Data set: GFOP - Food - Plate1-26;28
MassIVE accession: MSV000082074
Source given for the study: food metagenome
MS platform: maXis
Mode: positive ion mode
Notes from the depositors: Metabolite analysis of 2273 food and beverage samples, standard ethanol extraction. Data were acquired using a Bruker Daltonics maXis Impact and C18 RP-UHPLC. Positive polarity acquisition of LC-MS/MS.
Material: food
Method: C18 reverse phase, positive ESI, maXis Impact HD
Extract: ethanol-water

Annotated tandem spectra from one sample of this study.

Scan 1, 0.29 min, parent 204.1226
Abundant, 50-100%:
85.0289 [C4H5O2+]
Less abundant, 15-50%:
116.0702 [C5H10NO2+ (loss of C4H8O2)], 144.0998
Low abundance, 0-15%:
133.0072, 113.0220, 84.0799 [C5H10N+], 151.0177, 70.0658 [C4H8N+], 114.0663, 145.0494 [C6H9O4+ (loss of C3H9N)], 204.1221 [precursor], 149.0334
Composition C9H18NO4+; not identified further.

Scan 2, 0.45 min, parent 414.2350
Abundant, 50-100%:
244.1289 [C10H18N3O4+], 147.0760 [C5H11N2O3+]
Low abundance, 0-15%:
143.1178 [C7H15N2O+], 245.1290, 130.0494 [C5H8NO3+], 227.1021 [C10H15N2O4+], 70.0657 [C4H8N+], 148.0784
Likely formula C18H31N5O6 ([M+H]+, ion C18H32N5O6+). Class: Polypeptides.
Possible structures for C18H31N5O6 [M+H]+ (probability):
  6% CC(C)CC(NC(=O)CN)C(=O)N1CCCC1C(=O)NC(CCC(N)=O)C(=O)O (in silico)
  5% CCC(C)C(NC(=O)CN)C(=O)N1CCCC1C(=O)NC(CCC(N)=O)C(=O)O (in silico)
  89% none of these

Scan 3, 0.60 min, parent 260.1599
Abundant, 50-100%:
84.0444 [C4H6NO+], 242.1494 [C11H20N3O3+ (loss of H2O)], 132.1019 [C6H14NO2+], 86.0967 [C5H12N+]
Less abundant, 15-50%:
83.0601 [C4H7N2+], 197.1278 [C10H17N2O2+ (loss of CH5NO2)], 196.1444 [C10H18N3O+ (loss of CH2O2 + H2O)]
Low abundance, 0-15%:
101.0709 [C4H9N2O+], 129.0655 [C5H9N2O2+], 85.0477, 243.1536, 152.1051, 198.1166, 133.1063, 120.0804 [C8H10N+], 243.1331, 87.1009, 84.0799, 110.0703, 141.0681, 142.0516
Likely formula C11H21N3O4 ([M+H]+, ion C11H22N3O4+).
Possible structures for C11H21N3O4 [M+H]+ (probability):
  10% Gln-Ile, CCC(C)C(NC(=O)C(N)CCC(N)=O)C(=O)O
  6% Gln-Leu, CC(C)CC(NC(=O)C(N)CCC(N)=O)C(=O)O
  84% none of these

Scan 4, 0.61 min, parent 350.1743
Abundant, 50-100%:
104.0529 [C4H10NS+], 130.0852 [C6H12NO2+], 129.1018 [C6H13N2O+], 176.0735 [C7H14NO2S+], 147.1131 [C6H15N2O2+], 128.0705 [C6H10NO2+], 84.0812 [C5H10N+]
Less abundant, 15-50%:
350.1749 [precursor]
Low abundance, 0-15%:
278.1531 [C11H24N3O3S+ (loss of C3H4O2)], 131.0901, 200.1359, 188.0747, 110.0723, 61.0129, 167.1168 [C9H15N2O+], 148.1139, 177.0757, 175.0898 [C7H15N2OS+], 226.1545 [C11H20N3O2+], 204.0675 [C8H14NO3S+], 106.0493 [C3H8NO3+], 213.1246
Likely formula C14H27N3O5S ([M+H]+, ion C14H28N3O5S+).
Possible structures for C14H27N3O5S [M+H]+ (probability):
  14% CSCCC(NC(=O)C(C)O)C(=O)NC(CCCCN)C(=O)O (in silico)
  86% none of these

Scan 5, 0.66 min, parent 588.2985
Abundant, 50-100%:
244.0927, 185.1646 [C10H21N2O+], 213.1590 [C11H21N2O2+]
Less abundant, 15-50%:
216.0979, 376.1473 [C15H24N2O9+•], 327.2023 [C15H27N4O4+], 359.1205, 588.2986 [precursor], 272.0873, 262.1030, 228.1346, 456.2430 [C20H34N5O7+], 227.0664, 226.0814 [C9H12N3O4+]
Low abundance, 0-15%:
245.0933, 86.0958 [C5H12N+], 357.1773, 186.1672, 571.2724 [C24H39N6O10+ (loss of NH3)], 133.0598 [C4H9N2O3+], 489.2310, 199.0705 [C8H11N2O4+]
Likely formula C24H41N7O10 ([M+H]+, ion C24H42N7O10+).

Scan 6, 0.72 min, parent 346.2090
Abundant, 50-100%:
144.1012 [C7H14NO2+], 346.2093 [precursor]
Less abundant, 15-50%:
175.1184 [C6H15N4O2+], 158.0925 [C6H12N3O2+], 116.0695 [C5H10NO2+]
Low abundance, 0-15%:
172.0961 [C8H14NO3+], 130.0953, 231.1231, 72.0804 [C4H10N+], 110.0695, 145.1045, 129.1012 [C6H13N2O+], 112.0859 [C5H10N3+], 115.0861, 136.0758, 70.0644, 159.0926
Likely formula C14H27N5O5 ([M+H]+, ion C14H28N5O5+).

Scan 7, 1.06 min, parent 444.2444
Abundant, 50-100%:
244.1286 [C10H18N3O4+], 147.0754 [C5H11N2O3+]
Less abundant, 15-50%:
173.1288 [C8H17N2O2+], 245.1326, 227.1029 [C10H15N2O4+], 130.0482
Low abundance, 0-15%:
70.0651 [C4H8N+], 86.0949, 129.1007, 201.1209
Likely formula C19H33N5O7 ([M+H]+, ion C19H34N5O7+).
Possible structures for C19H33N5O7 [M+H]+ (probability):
  13% CCC(C)C(NC(=O)C(N)CO)C(=O)N1CCCC1C(=O)NC(CCC(N)=O)C(=O)O (in silico)
  6% CC(C)CC(NC(=O)C(N)CO)C(=O)N1CCCC1C(=O)NC(CCC(N)=O)C(=O)O (in silico)
  81% none of these

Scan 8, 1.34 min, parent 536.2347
Abundant, 50-100%:
136.0753 [C8H10NO+], 181.0970 [C9H13N2O2+], 227.1027 [C10H15N2O4+], 292.1274 [C14H18N3O4+]
Less abundant, 15-50%:
421.1694 [C19H25N4O7+]
Low abundance, 0-15%:
275.1010 [C14H15N2O4+], 258.1086 [C10H16N3O5+], 293.1294, 137.0774, 258.0780, 116.0712 [C5H10NO2+], 422.1716 [C23H24N3O5+], 245.1131 [C10H17N2O5+], 264.1323 [C13H18N3O3+], 182.1012, 147.0419, 241.0824 [C10H13N2O5+], 404.1487, 202.0865 [C12H12NO2+], 240.0952, 355.1636 [C20H23N2O4+], 230.1176
Likely formula C24H33N5O9 ([M+H]+, ion C24H34N5O9+).
Possible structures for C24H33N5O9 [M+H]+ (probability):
  23% NC(=O)CCC(NC(=O)C(N)Cc1ccc(O)cc1)C(=O)NC(CCC(=O)O)C(=O)N1CCCC1C(=O)O (in silico)
  77% none of these

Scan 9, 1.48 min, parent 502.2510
Abundant, 50-100%:
245.1130 [C10H17N2O5+]
Less abundant, 15-50%:
143.1173 [C7H15N2O+], 171.1128 [C8H15N2O2+]
Low abundance, 0-15%:
246.1157, 332.1451 [C13H22N3O7+], 157.0963 [C7H13N2O2+], 185.0910 [C8H13N2O3+], 314.1336 [C13H20N3O6+], 70.0656 [C4H8N+], 333.1498, 258.1447
Likely formula C21H35N5O9 ([M+H]+, ion C21H36N5O9+).

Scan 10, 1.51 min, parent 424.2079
Abundant, 50-100%:
136.0759 [C8H10NO+]
Less abundant, 15-50%:
249.1598 [C14H21N2O2+]
Low abundance, 0-15%:
86.0971 [C5H12N+], 261.1435 [C11H21N2O5+], 137.0786, 148.0589, 119.0485 [C8H7O+], 130.0502 [C5H8NO3+], 277.1539, 129.0982
Likely formula C20H29N3O7 ([M+H]+, ion C20H30N3O7+).
Possible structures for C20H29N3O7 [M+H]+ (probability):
  49% Tyr-Leu-Glu, CC(C)CC(NC(=O)C(N)Cc1ccc(O)cc1)C(=O)NC(CCC(=O)O)C(=O)O
  5% Tyr-Ile-Glu, CCC(C)C(NC(=O)C(N)Cc1ccc(O)cc1)C(=O)NC(CCC(=O)O)C(=O)O
  46% none of these

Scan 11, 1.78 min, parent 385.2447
Abundant, 50-100%:
171.1483 [C9H19N2O+], 116.0704 [C5H10NO2+], 187.1079 [C8H15N2O3+], 199.1426 [C10H19N2O2+]
Less abundant, 15-50%:
72.0813 [C4H10N+]
Low abundance, 0-15%:
172.1521, 171.1143, 188.1102, 143.1178 [C7H15N2O+], 70.0658 [C4H8N+], 200.1465, 270.1802, 117.0748
Likely formula C18H32N4O5 ([M+H]+, ion C18H33N4O5+).
Possible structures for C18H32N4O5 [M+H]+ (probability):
  22% CC(NC(=O)C(NC(=O)C(N)C(C)C)C(C)C)C(=O)N1CCCC1C(=O)O (in silico)
  78% none of these

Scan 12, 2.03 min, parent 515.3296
Abundant, 50-100%:
515.3297 [precursor]
Less abundant, 15-50%:
200.1386 [C9H18N3O2+], 175.1172
Low abundance, 0-15%:
228.1332 [C10H18N3O3+], 498.3063, 271.1815, 86.0970 [C5H12N+], 394.2478, 183.1146, 155.1217, 341.2222, 499.3062, 201.1410, 156.1150, 116.0722, 115.0879, 473.3070 [C21H41N6O6+ (loss of CH2N2)]
Likely formula C22H42N8O6 ([M+H]+, ion C22H43N8O6+).

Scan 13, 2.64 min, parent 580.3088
Abundant, 50-100%:
580.3073 [precursor]
Less abundant, 15-50%:
269.1242 [C11H17N4O4+], 467.2249
Low abundance, 0-15%:
136.0749 [C8H10NO+], 286.1509 [C11H20N5O4+], 251.1111 [C10H19O7+], 451.2613, 295.1634 [C15H23N2O4+], 468.2228 [C24H30N5O5+], 227.1007, 434.2401, 304.1627, 562.2999, 209.0953 [C15H13O+], 321.1537, 287.1519, 252.1271, 226.1242, 275.1548 [C19H19N2+], 338.1752 [C21H24NO3+]
Likely formula C26H41N7O8 ([M+H]+, ion C26H42N7O8+). Class: Polypeptides.
Possible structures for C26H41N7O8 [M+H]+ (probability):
  7% CC(C)CC(NC(=O)C(Cc1ccc(O)cc1)NC(=O)C(CCCNC(=N)N)NC(=O)C(N)CCC(=O)O)C(=O)O (in silico)
  6% CCC(C)C(NC(=O)C(Cc1ccc(O)cc1)NC(=O)C(CCCNC(=N)N)NC(=O)C(N)CCC(=O)O)C(=O)O (in silico)
  87% none of these

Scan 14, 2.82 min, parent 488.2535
Abundant, 50-100%:
183.1490 [C10H19N2O+], 147.0755 [C5H11N2O3+], 357.2132 [C16H29N4O5+], 342.1832 [C16H28N3O3S+]
Less abundant, 15-50%:
201.1045 [C9H17N2OS+], 229.0999, 488.2543 [precursor], 211.1426 [C11H19N2O2+], 104.0527 [C4H10NS+], 260.1590 [C11H22N3O4+], 130.0510, 181.0975 [C9H13N2O2+], 343.1867
Low abundance, 0-15%:
86.0968 [C5H12N+], 358.2177, 184.1539, 230.1026, 70.0667, 148.0788, 212.1472, 261.1619, 217.1323 [C13H17N2O+]
Likely formula C21H37N5O6S ([M+H]+, ion C21H38N5O6S+). Class: Polypeptides.
Possible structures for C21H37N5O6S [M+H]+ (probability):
  11% CSCCC(N)C(=O)N1CCCC1C(=O)NC(CC(C)C)C(=O)NC(CCC(N)=O)C(=O)O (in silico)
  6% CCC(C)C(NC(=O)C1CCCN1C(=O)C(N)CCSC)C(=O)NC(CCC(N)=O)C(=O)O (in silico)
  83% none of these

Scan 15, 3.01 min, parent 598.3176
Abundant, 50-100%:
230.1123 [C9H16N3O4+]
Less abundant, 15-50%:
183.1481 [C10H19N2O+], 341.2171, 256.1277 [C11H18N3O4+], 369.2119
Low abundance, 0-15%:
598.3173 [precursor], 231.1152, 342.2202, 213.0858 [C9H13N2O4+], 184.1514, 240.1690 [C12H22N3O2+], 70.0659, 257.1305, 159.0761, 440.2489, 370.2146, 155.0804
Likely formula C26H43N7O9 ([M+H]+, ion C26H44N7O9+).
Possible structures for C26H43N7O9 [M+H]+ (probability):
  15% CCC(C)C(NC(=O)C1CCCN1C(=O)CNC(=O)C(N)C(C)O)C(=O)N1CCCC1C(=O)NC(CC(N)=O)C(=O)O (in silico)
  85% none of these

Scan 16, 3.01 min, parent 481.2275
Abundant, 50-100%:
193.0963 [C10H13N2O2+], 136.0745 [C8H10NO+]
Less abundant, 15-50%:
261.1425 [C11H21N2O5+], 148.0601 [C5H10NO4+], 221.0913 [C11H13N2O3+], 86.0963 [C5H12N+]
Low abundance, 0-15%:
194.0986, 137.0781, 249.1609, 212.1015 [C9H14N3O3+], 262.1463, 155.0810 [C7H11N2O2+], 127.0855
Composition C22H33N4O8+; not identified further.

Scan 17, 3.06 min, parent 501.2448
Abundant, 50-100%:
244.1279 [C10H18N3O4+]
Less abundant, 15-50%:
147.0755 [C5H11N2O3+]
Low abundance, 0-15%:
230.1273 [C13H16N3O+], 245.1311, 187.0854 [C11H11N2O+], 227.1019 [C10H15N2O4+], 99.0549 [C4H7N2O+], 159.0907 [C10H11N2+], 132.0805 [C9H10N+], 130.0492 [C5H8NO3+], 243.1341, 226.1554, 258.1234 [C14H16N3O2+], 129.1007, 197.1261, 70.0660, 84.0460
Composition C24H33N6O6+; not identified further.

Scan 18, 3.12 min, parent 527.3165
Abundant, 50-100%:
197.1275 [C10H17N2O2+], 218.1124 [C8H16N3O4+], 201.0860 [C8H13N2O4+], 183.1479 [C10H19N2O+], 527.3160 [precursor], 428.2468 [C19H34N5O6+ (loss of C5H9NO)], 200.1018 [C8H14N3O3+], 169.1326 [C9H17N2O+], 339.1992
Less abundant, 15-50%:
211.1420 [C9H17N5O+•], 438.2706 [C21H36N5O5+ (loss of C3H7NO2)], 310.2097, 242.1470 [C9H18N6O2+•], 331.1957 [C14H27N4O5+], 429.2537
Low abundance, 0-15%:
86.0961 [C5H12N+], 70.0656 [C4H8N+], 411.2233 [C19H31N4O6+], 340.2036, 219.1169, 184.1524, 101.0698 [C4H9N2O+]
Likely formula C24H42N6O7 ([M+H]+, ion C24H43N6O7+).

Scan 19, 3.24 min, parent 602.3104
Abundant, 50-100%:
228.1323, 244.0907, 357.1744
Less abundant, 15-50%:
472.2017 [C19H30N5O9+], 86.0962 [C5H12N+], 340.1481, 183.1111 [C7H13N5O+•], 294.1424, 200.1377, 359.1178 [C13H19N4O8+], 226.0795, 211.1062 [C10H15N2O3+], 246.1432 [C10H20N3O4+], 216.0970 [C8H14N3O4+], 455.1742, 229.1190 [C11H13N6+], 602.3110 [precursor], 409.1700 [C18H25N4O7+], 471.2159 [C19H31N6O8+]
Low abundance, 0-15%:
375.1848, 358.1729, 358.1361
Likely formula C25H43N7O10 ([M+H]+, ion C25H44N7O10+).

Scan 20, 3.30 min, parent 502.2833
Abundant, 50-100%:
243.1319, 242.1475, 215.1375 [C10H19N2O3+]
Less abundant, 15-50%:
197.1271 [C10H17N2O2+], 132.1009 [C6H14NO2+], 102.0539 [C4H8NO2+], 86.0959 [C5H12N+], 260.1588 [C11H22N3O4+], 240.0962 [C10H14N3O4+], 84.0432 [C4H6NO+], 101.0698 [C4H9N2O+], 241.0792, 129.0643
Low abundance, 0-15%:
371.1879, 244.1345, 195.0749 [C9H11N2O3+], 258.1056, 213.0849 [C7H11N5O3+•], 147.0741, 167.0806 [C8H11N2O2+], 354.1628 [C11H24N5O8+], 198.1272 [C14H16N+]
Composition C22H40N5O8+; not identified further.

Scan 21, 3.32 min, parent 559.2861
Abundant, 50-100%:
342.1815, 559.2864 [precursor], 218.1112, 183.1470, 201.0879 [C9H9N6+], 229.0984 [C8H15N5OS+•], 200.1007 [C6H12N6O2+•], 428.2460, 339.1996
Less abundant, 15-50%:
104.0517 [C4H10NS+], 211.1419 [C9H17N5O+•], 470.2393 [C21H36N5O5S+ (loss of C3H7NO2)], 86.0957 [C5H12N+], 242.1475 [C9H18N6O2+•], 343.1845, 331.1939, 324.1715, 411.2185, 429.2498
Low abundance, 0-15%:
181.0952 [C7H11N5O+•], 185.1632, 359.2075
Likely formula C24H42N6O7S ([M+H]+, ion C24H43N6O7S+).
Possible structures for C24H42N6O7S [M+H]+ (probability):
  29% CCC(C)C(NC(=O)C1CCCN1C(=O)C(N)CCSC)C(=O)NC(CCC(N)=O)C(=O)NC(C)C(=O)O
  5% CSCCC(N)C(=O)N1CCCC1C(=O)NC(CC(C)C)C(=O)NC(CCC(N)=O)C(=O)NC(C)C(=O)O (in silico)
  66% none of these

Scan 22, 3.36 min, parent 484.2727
Abundant, 50-100%:
183.1474
Less abundant, 15-50%:
256.1267, 341.2159 [C16H29N4O4+], 155.0805 [C7H11N2O2+], 184.1505
Low abundance, 0-15%:
159.0745, 240.1673, 70.0654 [C4H8N+], 369.2097, 211.1422 [C9H17N5O+•], 342.2198, 257.1298, 116.0699 [C5H10NO2+], 268.1644 [C13H22N3O3+], 238.1163, 127.0854 [C6H11N2O+], 228.1328, 131.0795
Likely formula C22H37N5O7 ([M+H]+, ion C22H38N5O7+).

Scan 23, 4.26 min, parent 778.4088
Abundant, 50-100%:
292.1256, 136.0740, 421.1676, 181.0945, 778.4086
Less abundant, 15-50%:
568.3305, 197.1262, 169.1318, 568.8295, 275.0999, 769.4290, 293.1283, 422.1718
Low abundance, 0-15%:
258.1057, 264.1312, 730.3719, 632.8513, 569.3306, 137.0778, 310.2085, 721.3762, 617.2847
No confident match or formula.

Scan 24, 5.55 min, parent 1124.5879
Abundant, 50-100%:
489.2327 [C23H37O11+], 227.1002, 583.3193
Less abundant, 15-50%:
340.1821 [C25H24O+•], 698.3768 [C28H60NO18+], 490.2362, 200.1026, 861.4423 [C42H69O18+], 1071.5465 [C49H85NO24+•], 862.4391 [C41H68NO18+], 183.1481, 263.1413 [C19H19O+], 197.1274, 455.2611 [C24H39O8+], 699.3807, 453.2448 [C24H37O8+], 584.3229, 1072.5464 [C49H86NO24+ (loss of C4H4)], 566.3296, 296.1938, 342.1794, 599.3101
Composition C53H90NO24+; not identified further. This ion alone may not settle the call.

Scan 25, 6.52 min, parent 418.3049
Abundant, 50-100%:
156.0755 [C6H10N3O2+], 110.0707 [C5H8N3+]
Low abundance, 0-15%:
418.3021 [precursor], 111.0720, 157.0790
Likely formula C24H39N3O3 ([M+H]+, ion C24H40N3O3+). Class: Carboxylic acids and derivatives.

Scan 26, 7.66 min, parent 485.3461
Abundant, 50-100%:
247.2045 [C17H27O+], 121.0642 [C8H9O+]
Less abundant, 15-50%:
165.0906 [C10H13O2+], 133.0856, 291.2307 [C19H31O2+], 89.0594, 147.0798 [C10H11O+], 248.2081, 262.1494
Low abundance, 0-15%:
359.2065 [C18H31O7+], 163.1111 [C11H15O+], 135.0798 [C9H11O+], 122.0666, 177.1105, 292.2328, 209.1175 [C12H17O3+], 149.0950 [C10H13O+], 85.1011 [C6H13+], 119.0856 [C9H11+], 284.1664, 166.0944, 315.1803 [C16H27O6+]
Likely formula C27H48O7 ([M+H]+, ion C27H49O7+).
Possible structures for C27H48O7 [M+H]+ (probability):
  44% CCCCCCCCCc1ccc(OCCOCCOCCOCCOCCOCCO)cc1
  11% CCCCCCC(C)(C)c1ccc(OCCOCCOCCOCCOCCOCCO)cc1
  9% CCCCCCCCCc1ccccc1OCCOCCOCCOCCOCCOCCO
  5% CCC(C)CCC(CC)c1ccc(OCCOCCOCCOCCOCCOCCO)cc1
  31% none of these
